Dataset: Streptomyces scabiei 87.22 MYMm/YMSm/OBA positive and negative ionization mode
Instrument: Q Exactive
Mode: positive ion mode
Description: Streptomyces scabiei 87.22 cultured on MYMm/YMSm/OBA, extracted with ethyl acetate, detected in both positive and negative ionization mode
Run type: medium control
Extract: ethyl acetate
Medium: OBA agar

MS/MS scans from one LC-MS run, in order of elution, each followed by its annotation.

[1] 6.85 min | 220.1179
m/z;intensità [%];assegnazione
72.0451;10;C3H6NO+
90.0555;100;C3H8NO2+
116.0345;15;C4H6NO3+ (piece *C(=O)NCCC(=O)O)
124.0759;19;C7H10NO+
142.0865;10;C7H12NO2+
174.0912;10;
184.0971;26;C9H14NO3+
202.0869;17;
202.1080;37;C9H16NO4+
220.1186;35;precursor
-> Putatively pantothenic acid (C9H17NO5, [M+H]+): CC(C)(CO)C(O)C(=O)NCCC(=O)O. Belongs to Organic oxygen compounds / Organooxygen compounds.

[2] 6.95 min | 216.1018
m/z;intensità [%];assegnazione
81.0341;53;C5H5O+
130.0652;25;C9H8N+
156.1739;3;
158.0601;100;C10H8NO+
159.0679;3;
170.1369;3;
192.9490;4;
198.1121;4;
198.1849;3;
216.1020;31;precursor
-> Ion formula C13H14NO2+; adduct and structure open. (p = 1.00)

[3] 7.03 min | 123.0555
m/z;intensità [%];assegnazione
78.0343;3;
79.0185;5;C5H3O+
79.0548;8;
80.0500;4;
81.0705;4;
88.0237;2;
95.0496;5;
95.0859;2;
96.0448;100;C5H6NO+
123.0555;53;precursor
-> Ion formula C6H7N2O+; adduct and structure open. Likely class: Pyridines and derivatives. (p = 1.00)

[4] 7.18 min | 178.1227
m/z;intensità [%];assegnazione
91.0547;39;C7H7+
119.0494;68;C8H7O+
132.0807;3;C9H10N+
136.0506;2;
136.0617;6;
147.9632;2;
150.0913;1;
160.0760;9;
172.9425;4;
178.1226;100;precursor
-> Ion formula C11H16NO+; adduct and structure open. (p = 1.00).
Ranked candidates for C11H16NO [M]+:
  [(E)-2-(4-hydroxyphenyl)ethenyl]-trimethylazanium, C[N+](C)(C)C=Cc1ccc(O)cc1 12%
  trimethyl(phenacyl)azanium, C[N+](C)(C)CC(=O)c1ccccc1 10%
  trimethyl-(4-methylbenzoyl)azanium, Cc1ccc(C(=O)[N+](C)(C)C)cc1 6%
  (2-formylphenyl)methyl-trimethylazanium, C[N+](C)(C)Cc1ccccc1C=O 5%
  something else 67%

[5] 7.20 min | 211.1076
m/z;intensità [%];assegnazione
70.0658;87;C4H8N+
85.0402;22;C3H5N2O+
86.0970;100;C5H12N+
98.0605;37;C5H8NO+
113.0348;18;C4H5N2O2+
113.1076;27;C6H13N2+
138.1277;18;
141.1022;37;C7H13N2O+
169.0971;24;C8H13N2O2+
183.1492;27;
-> C10H15N2O3+; most likely C10H14N2O3 as [M+H]+. No structure assigned. Likely class: Carboxylic acids and derivatives. (p = 0.92).
Ranked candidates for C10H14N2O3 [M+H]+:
  Cyclic-Pro-hyp, O=C1C2CC(O)CN2C(=O)C2CCCN12 35%
  something else 65%

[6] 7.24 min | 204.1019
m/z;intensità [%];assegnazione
84.0450;3;C4H6NO+
84.9604;4;
118.0654;43;C8H8N+
126.0553;3;C6H8NO2+
138.0549;3;C7H8NO2+
144.0808;26;C10H10N+
162.0909;2;C10H12NO+
180.9839;2;
181.0107;3;
204.1019;100;precursor
-> Ion formula C12H14NO2+; adduct and structure open. (p = 1.00)

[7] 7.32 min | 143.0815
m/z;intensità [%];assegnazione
72.0814;100;C4H10N+
97.0763;3;
115.0868;45;C5H11N2O+
120.0237;4;
125.0233;3;
143.0812;17;precursor
-> Ion formula C6H11N2O2+; adduct and structure open. (p = 1.00)

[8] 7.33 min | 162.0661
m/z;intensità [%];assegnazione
84.9603;4;
88.0220;2;
116.9722;7;
117.9801;4;
118.0654;9;
120.0559;44;C6H6N3+
134.0602;5;
144.0555;6;C8H6N3+
144.0808;7;
162.0663;100;precursor
-> C8H8N3O+; most likely C8H7N3O as [M+H]+. No structure assigned. (p = 0.94)

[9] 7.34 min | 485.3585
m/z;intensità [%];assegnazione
81.0705;6;C6H9+
84.0814;15;C5H10N+
102.0918;100;C5H12NO+
123.1170;8;C9H15+
128.1071;9;C7H14NO+
184.1696;37;C11H22NO+
202.1074;10;C9H16NO4+
302.1962;7;C15H28NO5+
385.2697;5;C20H37N2O5+
485.3583;88;precursor
-> C26H49N2O6+; most likely C26H48N2O6 as [M+H]+. No structure assigned. (p = 0.97).
Ranked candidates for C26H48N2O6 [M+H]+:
  CC1(C)CC(OC(=O)CCC(=O)OC2CC(C)(C)N(CCO)C(C)(C)C2)CC(C)(C)N1CCO 49%
  CCON1C(C)(C)CC(OC(=O)CCC(=O)OC2CC(C)(C)N(OCC)C(C)(C)C2)CC1(C)C 5%
  something else 46%

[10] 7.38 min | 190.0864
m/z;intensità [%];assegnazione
105.0703;52;C8H9+
133.0649;100;C9H9O+
134.0965;13;C9H12N+
146.0601;22;C9H8NO+
146.0965;4;C10H12N+
164.0700;4;
174.0550;53;C10H8NO2+
174.0909;16;
174.1270;7;
177.0782;6;
-> Ion formula C11H12NO2+; adduct and structure open. (p = 0.96)

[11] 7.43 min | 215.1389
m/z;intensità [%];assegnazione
70.0659;40;C4H8N+
85.0402;42;C3H5N2O+
86.0970;75;C5H12N+
101.0714;27;C4H9N2O+
113.0713;39;C5H9N2O+
141.0659;67;C6H9N2O2+
141.1023;68;C7H13N2O+
169.1335;100;C9H17N2O+
197.1286;50;C10H17N2O2+
215.1390;50;precursor
-> Ion formula C10H19N2O3+; adduct and structure open. (p = 1.00)

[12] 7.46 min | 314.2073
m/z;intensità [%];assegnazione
70.0658;84;C4H8N+
72.0815;19;C4H10N+
98.0604;3;
116.0708;3;
136.0618;3;
169.1335;14;C9H17N2O+
197.1286;16;C10H17N2O2+
215.1391;100;C10H19N2O3+
314.2072;18;precursor
-> C15H28N3O4+; most likely C15H27N3O4 as [M+H]+. No structure assigned. Likely class: Carboxylic acids and derivatives. (p = 0.98).
Ranked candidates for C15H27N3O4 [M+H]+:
  Val-Pro-Val, CC(C)C(N)C(=O)N1CCCC1C(=O)NC(C(=O)O)C(C)C 22%
  Pro-Val-Val, CC(C)C(NC(=O)C(NC(=O)C1CCCN1)C(C)C)C(=O)O 8%
  Val-Val-Pro, CC(C)C(N)C(=O)NC(C(=O)N1CCCC1C(=O)O)C(C)C 6%
  something else 64%

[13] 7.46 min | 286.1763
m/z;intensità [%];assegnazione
70.0658;100;C4H8N+
86.0970;9;C5H12N+
116.0709;4;C5H10NO2+
127.0868;83;C6H11N2O+
128.0707;2;
155.0815;49;C7H11N2O2+
173.0921;3;
229.1547;17;C11H21N2O3+
269.1505;4;
286.1752;9;precursor
-> C13H24N3O4+; most likely C13H23N3O4 as [M+H]+. No structure assigned. (p = 0.98).
Ranked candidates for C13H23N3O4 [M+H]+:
  Gly-Pro-Ile, CCC(C)C(NC(=O)C1CCCN1C(=O)CN)C(=O)O 16%
  Gly-Pro-Leu, CC(C)CC(NC(=O)C1CCCN1C(=O)CN)C(=O)O 10%
  something else 74%

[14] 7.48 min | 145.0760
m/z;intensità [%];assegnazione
86.0971;10;
91.0548;13;C7H7+
118.0654;100;C8H8N+
118.9675;16;
121.9664;7;
122.0194;11;
123.0231;10;
125.0608;8;
128.0498;21;C9H6N+
128.0711;7;
-> C9H9N2+; most likely C9H8N2 as [M+H]+. No structure assigned. (p = 0.92)

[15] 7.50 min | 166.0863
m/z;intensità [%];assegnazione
94.0656;3;C6H8N+
110.0605;3;C6H8NO+
120.0810;19;C8H10N+
122.0604;3;C7H8NO+
123.0681;13;C7H9NO+•
137.0836;50;C8H11NO+•
138.0549;4;C7H8NO2+
138.0914;8;C8H12NO+
140.0707;3;C7H10NO2+
166.0863;100;precursor
-> C9H12NO2+; most likely C9H11NO2 as [M+H]+. No structure assigned. (p = 0.94)

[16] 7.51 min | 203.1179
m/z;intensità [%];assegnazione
83.0610;62;C4H7N2+
95.0860;20;C7H11+
105.0703;16;C8H9+
119.0857;17;C9H11+
121.0651;100;C8H9O+
133.1013;17;C10H13+
144.0811;16;C10H10N+
147.1169;27;C11H15+
185.1076;15;C12H13N2+
203.1170;75;precursor
-> Ion formula C12H15N2O+; adduct and structure open. (p = 0.99)

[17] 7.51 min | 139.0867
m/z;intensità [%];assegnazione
93.0453;3;
96.0687;4;
96.0813;4;
108.0685;2;
109.0764;42;C6H9N2+
111.0080;2;
111.0556;4;C5H7N2O+
121.0287;3;
121.0762;100;C7H9N2+
139.0865;70;precursor
-> C7H11N2O+; most likely C7H10N2O as [M+H]+. No structure assigned. (p = 0.92).
Ranked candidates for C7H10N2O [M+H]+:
  2-(3-methylpyrazin-2-yl)ethanol, Cc1nccnc1CCO 30%
  2-(6-methylpyrazin-2-yl)ethanol, Cc1cncc(CCO)n1 21%
  2-(5-methylpyrazin-2-yl)ethanol, Cc1cnc(CCO)cn1 5%
  3-(2-methyl-1H-imidazol-5-yl)prop-2-en-1-ol, Cc1ncc(C=CCO)[nH]1 3%
  something else 41%

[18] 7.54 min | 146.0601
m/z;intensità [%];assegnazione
91.0547;6;C7H7+
117.0577;2;
118.0654;51;C8H8N+
128.0496;16;C9H6N+
146.0601;100;precursor
-> Ion formula C9H8NO+; adduct and structure open. (p = 1.00)

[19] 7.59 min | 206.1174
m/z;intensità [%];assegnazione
84.9603;32;
119.0858;100;C9H11+
120.0811;31;C8H10N+
147.1168;34;C11H15+
149.0599;85;C9H9O2+
162.0913;58;C10H12NO+
190.0847;55;
190.1225;89;
191.0450;33;
191.1065;41;
-> Ion formula C12H16NO2+; adduct and structure open. (p = 0.95)

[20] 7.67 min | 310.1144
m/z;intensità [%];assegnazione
86.0971;4;C5H12N+
108.0447;7;C6H6NO+
126.0552;18;C6H8NO2+
136.0619;100;C5H6N5+
137.0457;9;
137.0660;52;
152.0567;3;
175.0603;6;C7H11O5+
176.0637;5;
202.1084;3;
-> C12H16N5O5+; most likely C12H15N5O5 as [M+H]+. No structure assigned. Likely class: Purine nucleosides. (p = 0.97).
Ranked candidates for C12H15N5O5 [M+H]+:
  CC(=O)OCC1OC(n2cnc3c(N)ncnc32)C(O)C1O 21%
  CC(=O)Nc1ncnc2c1ncn2C1OC(CO)C(O)C1O 10%
  something else 69%

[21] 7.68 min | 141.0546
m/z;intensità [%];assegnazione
81.0341;35;C5H5O+
81.0704;2;
83.0497;5;C5H7O+
86.0041;5;
95.0496;18;C6H7O+
95.0860;5;
116.9723;3;
123.0442;100;C7H7O2+
123.0801;2;
141.0548;9;precursor
-> C7H9O3+; most likely C7H8O3 as [M+H]+. No structure assigned. (p = 0.91).
Ranked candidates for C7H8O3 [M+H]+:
  2-(2-oxopropyl)-2H-furan-5-one, CC(=O)CC1C=CC(=O)O1 7%
  4-(2-oxopropyl)-2H-furan-5-one, CC(=O)CC1=CCOC1=O 5%
  1-acetyl-3-oxabicyclo[3.1.0]hexan-2-one, CC(=O)C12CC1COC2=O 4%
  5-acetyl-5-methylfuran-2-one, CC(=O)C1(C)C=CC(=O)O1 3%
  4-acetyl-2,3-dihydropyran-6-one, CC(=O)C1=CC(=O)OCC1 3%
  something else 78%

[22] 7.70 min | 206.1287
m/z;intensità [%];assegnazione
110.0716;10;C5H8N3+
121.0635;1;C6H7N3+•
136.0505;2;C6H6N3O+
149.0583;13;C7H7N3O+•
150.0661;2;C7H8N3O+
160.0753;2;C10H10NO+
178.1338;12;C10H16N3+
188.0706;5;
188.1196;2;C11H14N3+
206.1291;100;precursor
-> C11H16N3O+; most likely C11H15N3O as [M+H]+. No structure assigned. (p = 0.92).
Ranked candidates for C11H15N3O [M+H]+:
  CC(C)CC1Nc2ncccc2NC1=O 8%
  3-butyl-3,4-dihydro-1H-pyrido[2,3-b]pyrazin-2-one, CCCCC1Nc2ncccc2NC1=O 7%
  2-butan-2-yl-2,4-dihydro-1H-pyrido[3,4-b]pyrazin-3-one, CCC(C)C1Nc2ccncc2NC1=O 5%
  CCC(C)C1Nc2ncccc2NC1=O 5%
  2-butyl-2,4-dihydro-1H-pyrido[3,4-b]pyrazin-3-one, CCCCC1Nc2ccncc2NC1=O 4%
  something else 71%

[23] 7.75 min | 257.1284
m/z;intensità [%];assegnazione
118.0654;20;C8H8N+
130.0653;8;C9H8N+
146.0603;11;C9H8NO+
207.0680;6;
212.1271;6;
222.0918;9;C15H12NO+
224.0947;9;
237.1022;18;
239.1180;100;C15H15N2O+
257.1286;49;precursor
-> Ion formula C15H17N2O2+; adduct and structure open. (p = 0.99)

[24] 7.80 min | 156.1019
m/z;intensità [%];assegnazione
84.0450;41;C4H6NO+
97.0081;10;
98.0605;16;C5H8NO+
99.0809;21;C6H11O+
112.0760;100;C6H10NO+
125.0027;16;
130.0652;37;
130.0860;7;C6H12NO2+
140.0165;11;
140.1070;36;
-> Ion formula C8H14NO2+; adduct and structure open. (p = 1.00)

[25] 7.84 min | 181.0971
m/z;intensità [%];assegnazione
109.0763;24;C6H9N2+
121.0762;82;C7H9N2+
122.0844;47;C7H10N2+•
124.0507;61;
133.0761;72;C8H9N2+
135.0916;100;C8H11N2+
142.0611;26;
145.0760;40;C9H9N2+
163.0865;87;C9H11N2O+
181.0972;56;precursor
-> Ion formula C9H13N2O2+; adduct and structure open. (p = 0.99)

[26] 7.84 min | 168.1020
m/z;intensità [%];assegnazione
70.0658;25;C4H8N+
81.0453;25;
81.0705;50;C6H9+
95.0860;19;C7H11+
109.0287;24;C6H5O2+
109.0651;100;C7H9O+
123.0807;57;C8H11O+
126.0313;23;
141.0547;78;
151.1229;44;
-> C9H14NO2+; most likely C9H13NO2 as [M+H]+. No structure assigned. (p = 0.90).
Ranked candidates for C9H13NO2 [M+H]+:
  Azaspirodecanedione, O=C1CC2(CCCC2)CC(=O)N1 33%
  4-hydroxy-4a,5,6,7,8,8a-hexahydro-1H-quinolin-2-one, O=C1C=C(O)C2CCCCC2N1 5%
  1,2,4,4a,5,7,8,8a-octahydroisoquinoline-3,6-dione, O=C1CCC2CNC(=O)CC2C1 3%
  something else 59%

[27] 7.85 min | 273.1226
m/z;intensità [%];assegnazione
84.0450;27;C4H6NO+
84.9603;26;
102.9707;7;
130.0499;8;C5H8NO3+
195.0918;51;C13H11N2+
209.1072;9;C14H13N2+
237.1019;8;C15H13N2O+
245.0807;8;
255.1127;35;C15H15N2O2+
273.1228;100;precursor
-> C15H17N2O3+; most likely C15H16N2O3 as [M+H]+. No structure assigned. Likely class: Harmala alkaloids. (p = 0.94).
Ranked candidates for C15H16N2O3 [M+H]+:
  4-(9H-Pyrido[3,4-b]indol-1-yl)-1,2,4-butanetriol, OCC(O)CC(O)c1nccc2c1[nH]c1ccccc12 8%
  OCC(O)C(O)Cc1nccc2c1[nH]c1ccccc12 (in silico) 3%
  something else 89%

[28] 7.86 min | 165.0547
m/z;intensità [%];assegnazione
81.0341;43;C5H5O+
91.0547;39;C7H7+
95.0131;23;C5H3O2+
95.0496;30;C6H7O+
97.0288;100;C5H5O2+
119.0493;43;C8H7O+
123.0442;81;C7H7O2+
137.0597;60;C8H9O2+
147.0440;22;C9H7O2+
165.0540;26;precursor
-> Ion formula C9H9O3+; adduct and structure open. (p = 1.00)

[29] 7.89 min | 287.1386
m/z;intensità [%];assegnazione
182.0839;8;
195.0918;5;C13H11N2+
207.0918;4;C14H11N2+
208.0996;8;
209.1073;18;C14H13N2+
223.1229;4;C15H15N2+
233.1073;7;C16H13N2+
251.1180;16;C16H15N2O+
269.1283;100;C16H17N2O2+
287.1383;62;precursor
-> C16H19N2O3+; most likely C16H18N2O3 as [M+H]+. No structure assigned. Likely class: Harmala alkaloids. (p = 0.97).
Ranked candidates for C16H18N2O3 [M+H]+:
  5-(9H-pyrido[3,4-b]indol-1-yl)pentane-1,2,5-triol, OCC(O)CCC(O)c1nccc2c1[nH]c1ccccc12 (in silico) 7%
  CC(C(O)CO)C(O)c1nccc2c1[nH]c1ccccc12 (in silico) 5%
  OCC(O)C(O)CCc1nccc2c1[nH]c1ccccc12 (in silico) 3%
  something else 85%

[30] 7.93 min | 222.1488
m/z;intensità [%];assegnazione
93.0577;8;
94.0656;4;
106.0654;10;C7H8N+
120.0809;7;C8H10N+
134.0965;3;
176.1433;22;C12H18N+
186.1275;2;
204.1383;100;C13H18NO+
222.1487;88;precursor
-> Ion formula C13H20NO2+; adduct and structure open. (p = 1.00)
